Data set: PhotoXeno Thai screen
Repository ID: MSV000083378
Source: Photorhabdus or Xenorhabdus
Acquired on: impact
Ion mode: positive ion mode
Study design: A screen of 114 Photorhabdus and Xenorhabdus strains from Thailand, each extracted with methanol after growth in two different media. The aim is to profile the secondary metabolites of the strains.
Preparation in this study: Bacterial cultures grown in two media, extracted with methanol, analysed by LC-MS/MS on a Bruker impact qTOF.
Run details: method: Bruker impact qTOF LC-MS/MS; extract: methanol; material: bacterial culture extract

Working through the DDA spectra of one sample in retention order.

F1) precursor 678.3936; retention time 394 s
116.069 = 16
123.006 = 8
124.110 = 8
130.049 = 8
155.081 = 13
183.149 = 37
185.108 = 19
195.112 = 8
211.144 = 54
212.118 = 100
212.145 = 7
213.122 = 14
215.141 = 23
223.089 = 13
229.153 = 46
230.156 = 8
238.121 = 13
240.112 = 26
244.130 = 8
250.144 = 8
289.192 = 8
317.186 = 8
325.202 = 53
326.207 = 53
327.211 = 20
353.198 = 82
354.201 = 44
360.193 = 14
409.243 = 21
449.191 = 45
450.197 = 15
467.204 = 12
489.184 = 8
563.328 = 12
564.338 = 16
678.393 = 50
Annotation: Not annotated.

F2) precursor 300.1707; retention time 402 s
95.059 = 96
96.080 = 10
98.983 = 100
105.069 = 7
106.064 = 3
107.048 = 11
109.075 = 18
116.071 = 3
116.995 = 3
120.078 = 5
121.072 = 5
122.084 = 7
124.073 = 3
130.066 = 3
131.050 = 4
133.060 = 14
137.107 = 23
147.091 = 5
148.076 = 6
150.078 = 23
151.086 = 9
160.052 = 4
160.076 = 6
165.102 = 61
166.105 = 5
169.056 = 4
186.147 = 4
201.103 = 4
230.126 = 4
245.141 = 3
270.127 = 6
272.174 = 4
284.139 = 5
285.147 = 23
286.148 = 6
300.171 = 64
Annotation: No annotation.

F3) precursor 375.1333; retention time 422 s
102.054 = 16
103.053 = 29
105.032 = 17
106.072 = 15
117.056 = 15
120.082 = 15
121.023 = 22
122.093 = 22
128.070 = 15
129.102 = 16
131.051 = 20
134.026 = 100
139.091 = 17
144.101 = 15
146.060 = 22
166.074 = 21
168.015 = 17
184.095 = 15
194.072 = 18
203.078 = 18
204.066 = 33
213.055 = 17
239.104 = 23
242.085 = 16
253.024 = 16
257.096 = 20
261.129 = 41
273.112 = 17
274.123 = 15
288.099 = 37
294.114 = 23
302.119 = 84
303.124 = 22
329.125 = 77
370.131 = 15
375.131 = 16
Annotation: No confident match or formula.

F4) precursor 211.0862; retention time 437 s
98.059 = 10
114.089 = 4
115.053 = 27
138.128 = 4
139.053 = 4
140.049 = 15
142.065 = 8
154.074 = 6
166.065 = 7 <C12H8N+>
167.060 = 19 <C11H7N2+>
168.068 = 12
169.076 = 100 <C11H9N2+>
170.079 = 10
192.067 = 9
193.076 = 60 <C13H9N2+>
194.079 = 11
211.087 = 58 <C13H11N2O+ (precursor)>
Annotation: C13H10N2O, [M+H]+: 1-acetyl beta carboline or an isomer (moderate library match). CC(=O)c1nccc2c1[nH]c1ccccc12. (Harmala alkaloids)

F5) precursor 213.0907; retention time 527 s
95.048 = 6 <C6H7O+>
98.059 = 16
103.053 = 34 <C8H7+>
104.059 = 6
105.033 = 5 <C7H5O+>
105.068 = 4
107.048 = 90 <C7H7O+>
108.051 = 10
109.027 = 10 <C6H5O2+>
114.091 = 7
115.053 = 11 <C9H7+>
121.027 = 12 <C7H5O2+>
128.062 = 20
129.068 = 10
135.044 = 54 <C8H7O2+>
136.048 = 8
138.126 = 10
141.068 = 13 <C11H9+>
142.078 = 8
143.084 = 4
151.054 = 14 <C12H7+>
152.061 = 100
153.066 = 15
154.074 = 11
165.070 = 83 <C13H9+>
166.076 = 29
167.086 = 24 <C13H11+>
169.064 = 4
176.062 = 26
177.069 = 22 <C14H9+>
178.074 = 7
183.148 = 4
194.074 = 12
195.080 = 12 <C14H11O+>
211.143 = 6
213.090 = 8 <C14H13O2+ (precursor)>
Annotation: The ion is C14H13O2+.

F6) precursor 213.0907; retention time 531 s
95.048 = 3
98.058 = 7
103.053 = 28 <C8H7+>
104.058 = 6
105.041 = 7
105.069 = 3
107.048 = 100 <C7H7O+>
108.051 = 8
109.026 = 7 <C6H5O2+>
114.090 = 4
115.053 = 10 <C9H7+>
121.028 = 12 <C7H5O2+>
128.062 = 18
129.069 = 9 <C10H9+>
135.043 = 60 <C8H7O2+>
141.069 = 10 <C11H9+>
142.076 = 4
143.085 = 5 <C11H11+>
151.054 = 9 <C12H7+>
152.061 = 60
153.064 = 11
154.073 = 5
155.059 = 5
155.084 = 3
165.070 = 73 <C13H9+>
166.075 = 20
167.086 = 24 <C13H11+>
168.089 = 5
176.061 = 17
177.070 = 19 <C14H9+>
178.076 = 3
183.081 = 5 <C13H11O+>
194.073 = 9
195.079 = 7 <C14H11O+>
211.145 = 6
213.091 = 12 <C14H13O2+ (precursor)>
Annotation: The ion is C14H13O2+.

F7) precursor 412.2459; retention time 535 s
95.084 = 4 <C7H11+>
97.100 = 5
109.100 = 3 <C8H13+>
119.085 = 20
123.117 = 3
131.048 = 3
155.010 = 7 <C3H8O5P+>
216.063 = 3
240.232 = 12 <C15H30NO+>
271.227 = 100 <C16H31O3+>
272.230 = 15
Annotation: Tentative: LPE 13:0 (C18H38NO7P, [M+H]+). (lysophosphatidylethanolamine)

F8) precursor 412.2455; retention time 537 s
95.085 = 4
97.100 = 3
119.085 = 19 <C9H11+>
123.115 = 3
135.079 = 3
155.009 = 5 <C3H8O5P+>
240.231 = 9 <C15H30NO+>
271.227 = 100 <C16H31O3+>
272.230 = 14
Annotation: [M+H]+ of LPE 13:0, C18H38NO7P (rule-based lipid annotation). Branching and the place of the chain on the backbone are not determined.

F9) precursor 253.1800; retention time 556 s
95.048 = 14 <C6H7O+>
95.085 = 2 <C7H11+>
99.008 = 1 <C4H3O3+>
105.069 = 2 <C8H9+>
107.047 = 3 <C7H7O+>
109.102 = 1 <C8H13+>
111.043 = 7 <C6H7O2+>
112.050 = 1
115.960 = 1
119.084 = 1 <C9H11+>
121.028 = 4 <C7H5O2+>
123.045 = 1 <C7H7O2+>
125.024 = 1 <C6H5O3+>
127.075 = 3 <C7H11O2+>
135.044 = 3 <C8H7O2+>
139.038 = 18 <C7H7O3+>
140.045 = 3
141.054 = 1 <C7H9O3+>
152.061 = 2
153.053 = 1 <C8H9O3+>
153.089 = 1 <C9H13O2+>
154.060 = 2
155.070 = 2 <C8H11O3+>
167.088 = 2
169.086 = 6 <C9H13O3+>
181.086 = 7 <C10H13O3+>
182.092 = 2
183.101 = 2 <C10H15O3+>
195.100 = 1 <C11H15O3+>
197.118 = 10 <C11H17O3+>
198.119 = 2
210.124 = 8
211.132 = 11 <C12H19O3+>
212.135 = 1
213.092 = 2
253.179 = 100 <C15H25O3+ (precursor)>
Annotation: C15H25O3+; most likely C15H24O3 as [M+H]+. No structure assigned. Likely class: Pyrans.

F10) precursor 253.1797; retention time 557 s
95.048 = 17 <C6H7O+>
95.084 = 3 <C7H11+>
96.052 = 1
97.027 = 2 <C5H5O2+>
99.006 = 1 <C4H3O3+>
105.069 = 2 <C8H9+>
107.048 = 3 <C7H7O+>
107.083 = 1 <C8H11+>
109.026 = 1 <C6H5O2+>
109.063 = 2 <C7H9O+>
111.042 = 4 <C6H7O2+>
112.052 = 1
113.021 = 1 <C5H5O3+>
121.028 = 3 <C7H5O2+>
123.043 = 1 <C7H7O2+>
125.021 = 2 <C6H5O3+>
127.074 = 3 <C7H11O2+>
135.044 = 2 <C8H7O2+>
135.079 = 1 <C9H11O+>
139.038 = 17 <C7H7O3+>
140.045 = 3
141.052 = 1 <C7H9O3+>
152.060 = 1
154.099 = 1
155.106 = 1 <C9H15O2+>
169.087 = 4
181.085 = 6 <C10H13O3+>
183.104 = 2
195.101 = 1 <C11H15O3+>
197.118 = 13 <C11H17O3+>
198.119 = 1
210.125 = 7
211.132 = 7 <C12H19O3+>
213.092 = 2
225.147 = 1 <C13H21O3+>
253.180 = 100 <C15H25O3+ (precursor)>
Annotation: C15H25O3+; most likely C15H24O3 as [M+H]+. No structure assigned. Likely class: Pyrans.

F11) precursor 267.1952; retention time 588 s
95.048 = 10 <C6H7O+>
95.084 = 3 <C7H11+>
97.062 = 1
98.059 = 1
99.006 = 2 <C4H3O3+>
105.068 = 1 <C8H9+>
107.050 = 1 <C7H7O+>
107.084 = 2 <C8H11+>
109.063 = 3 <C7H9O+>
111.043 = 6 <C6H7O2+>
113.022 = 3 <C5H5O3+>
119.086 = 2 <C9H11+>
121.027 = 2 <C7H5O2+>
123.044 = 1 <C7H7O2+>
125.060 = 2 <C7H9O2+>
127.076 = 2 <C7H11O2+>
139.038 = 17 <C7H7O3+>
140.044 = 1
141.051 = 2
153.055 = 1 <C8H9O3+>
155.068 = 2 <C8H11O3+>
155.106 = 1 <C9H15O2+>
169.086 = 3 <C9H13O3+>
170.916 = 2
181.086 = 7 <C10H13O3+>
182.093 = 1
183.103 = 1
195.943 = 2
197.117 = 13 <C11H17O3+>
198.119 = 1
211.133 = 8 <C12H19O3+>
212.135 = 1
213.956 = 2
224.142 = 5
225.148 = 7 <C13H21O3+>
267.195 = 100 <C16H27O3+ (precursor)>
Annotation: C16H27O3+; most likely C16H26O3 as [M+H]+. No structure assigned. Likely class: Pyrans.

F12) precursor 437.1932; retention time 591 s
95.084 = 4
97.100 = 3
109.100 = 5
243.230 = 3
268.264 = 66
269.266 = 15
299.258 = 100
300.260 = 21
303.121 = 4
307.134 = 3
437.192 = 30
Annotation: No annotation.

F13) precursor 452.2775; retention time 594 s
97.099 = 4
98.983 = 4
121.100 = 5 <C9H13+>
155.009 = 9 <C3H8O5P+>
173.021 = 3
216.062 = 6
237.220 = 4
280.263 = 14 <C18H34NO+>
281.267 = 3
311.258 = 100 <C19H35O3+>
312.263 = 21
Annotation: Lipid LPE 16:1 (C21H42NO7P, [M+H]+); chains and positions are not fixed.

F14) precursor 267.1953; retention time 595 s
95.047 = 6 <C6H7O+>
95.084 = 4 <C7H11+>
97.027 = 2 <C5H5O2+>
98.035 = 1
99.006 = 1 <C4H3O3+>
99.043 = 1
99.079 = 2 <C6H11O+>
105.069 = 1
107.084 = 1
109.027 = 1 <C6H5O2+>
111.043 = 4 <C6H7O2+>
112.050 = 1
113.021 = 1 <C5H5O3+>
121.028 = 1 <C7H5O2+>
123.079 = 2 <C8H11O+>
125.022 = 2 <C6H5O3+>
125.058 = 1
136.929 = 2
137.059 = 1
139.038 = 5 <C7H7O3+>
140.045 = 1
141.090 = 9 <C8H13O2+>
142.093 = 1
167.108 = 1
183.101 = 4 <C10H15O3+>
195.101 = 11 <C11H15O3+>
197.118 = 2 <C11H17O3+>
209.116 = 2 <C12H17O3+>
210.126 = 4
211.133 = 13 <C12H19O3+>
212.138 = 2
225.149 = 4 <C13H21O3+>
226.150 = 1
239.165 = 1 <C14H23O3+>
239.201 = 1
267.195 = 100 <C16H27O3+ (precursor)>
Annotation: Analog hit: Photopyrone C | CCCCCCCCc1c(O)cc(CC(C)C)oc1=O | [M+H]+ | delta -14.0157 | -CH2. Likely C16H26O3, observed as [M+H]+. Probably one CH2 fewer (demethylated form or lower homolog); the site is not known. The formula is firmer than the structure.

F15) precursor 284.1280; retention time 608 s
105.032 = 17 <C7H5O+>
115.053 = 10 <C9H7+>
141.069 = 19 <C11H9+>
143.072 = 18
144.080 = 13 <C10H10N+>
155.084 = 7 <C12H11+>
156.080 = 14 <C11H10N+>
167.074 = 17
168.081 = 23 <C12H10N+>
170.060 = 12 <C11H8NO+>
178.077 = 17
180.081 = 6 <C13H10N+>
181.066 = 7 <C13H9O+>
193.100 = 8 <C15H13+>
194.096 = 11 <C14H12N+>
195.104 = 6
196.076 = 48 <C13H10NO+>
197.060 = 20 <C13H9O2+>
197.079 = 8
210.127 = 13 <C15H16N+>
211.111 = 38 <C15H15O+>
212.115 = 7
221.095 = 8 <C16H13O+>
222.092 = 11 <C15H12NO+>
223.098 = 19
224.070 = 50 <C14H10NO2+>
225.056 = 10 <C14H9O3+>
225.076 = 15
238.123 = 17 <C16H16NO+>
239.069 = 8 <C15H11O3+>
239.107 = 24 <C16H15O2+>
241.073 = 100
242.079 = 26 <C14H12NO3+>
251.095 = 8
266.117 = 20 <C17H16NO2+>
284.128 = 29 <C17H18NO3+ (precursor)>
Annotation: Formula C17H17NO3 ([M+H]+), rings plus double bonds: 10. No structure assigned.

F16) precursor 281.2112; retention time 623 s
95.049 = 3 <C6H7O+>
95.084 = 7 <C7H11+>
96.087 = 1
99.008 = 1 <C4H3O3+>
99.043 = 1 <C5H7O2+>
99.079 = 1 <C6H11O+>
107.082 = 1
109.064 = 1 <C7H9O+>
109.100 = 1 <C8H13+>
111.043 = 2 <C6H7O2+>
112.051 = 1
113.022 = 2 <C5H5O3+>
119.085 = 1 <C9H11+>
123.079 = 1 <C8H11O+>
125.022 = 1 <C6H5O3+>
137.093 = 1
139.038 = 4 <C7H7O3+>
140.046 = 1
141.090 = 2 <C8H13O2+>
154.062 = 1
155.107 = 1 <C9H15O2+>
168.079 = 1
183.100 = 1 <C10H15O3+>
195.101 = 5 <C11H15O3+>
196.106 = 1
197.116 = 2 <C11H17O3+>
209.115 = 1 <C12H17O3+>
210.127 = 1
211.133 = 4 <C12H19O3+>
212.137 = 1
223.133 = 1 <C13H19O3+>
224.139 = 1
225.149 = 10 <C13H21O3+>
226.152 = 2
239.163 = 4 <C14H23O3+>
281.211 = 100 <C17H29O3+ (precursor)>
Annotation: C17H29O3+; most likely C17H28O3 as [M+H]+. No structure assigned. Likely class: Pyrans.
Possible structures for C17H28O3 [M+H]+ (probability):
- Photopyrone C, CCCCCCCCc1c(O)cc(CC(C)C)oc1=O (0.14)
- CCCCCCCc1c(O)cc(CCCCC)oc1=O (in silico) (0.06)
- other (0.80)

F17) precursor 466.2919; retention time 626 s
95.084 = 4 <C7H11+>
97.100 = 4
98.983 = 4 <H4O4P+>
121.100 = 3
155.010 = 5
173.021 = 3
216.063 = 3
294.279 = 17 <C19H36NO+>
325.273 = 100 <C20H37O3+>
326.277 = 20
Annotation: Fragments are those of a lysophosphatidylethanolamine. Mass fits LPE 17:1, C22H44NO7P, as [M+H]+. Double-bond position and branching are not determined.

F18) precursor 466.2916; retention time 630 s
98.983 = 3
155.009 = 5 <C3H8O5P+>
216.063 = 3
294.279 = 12 <C19H36NO+>
325.273 = 100 <C20H37O3+>
326.276 = 18
Annotation: lysophosphatidylethanolamine; LPE 17:1; C22H44NO7P; [M+H]+. The chain is known only by its carbons and double bonds.
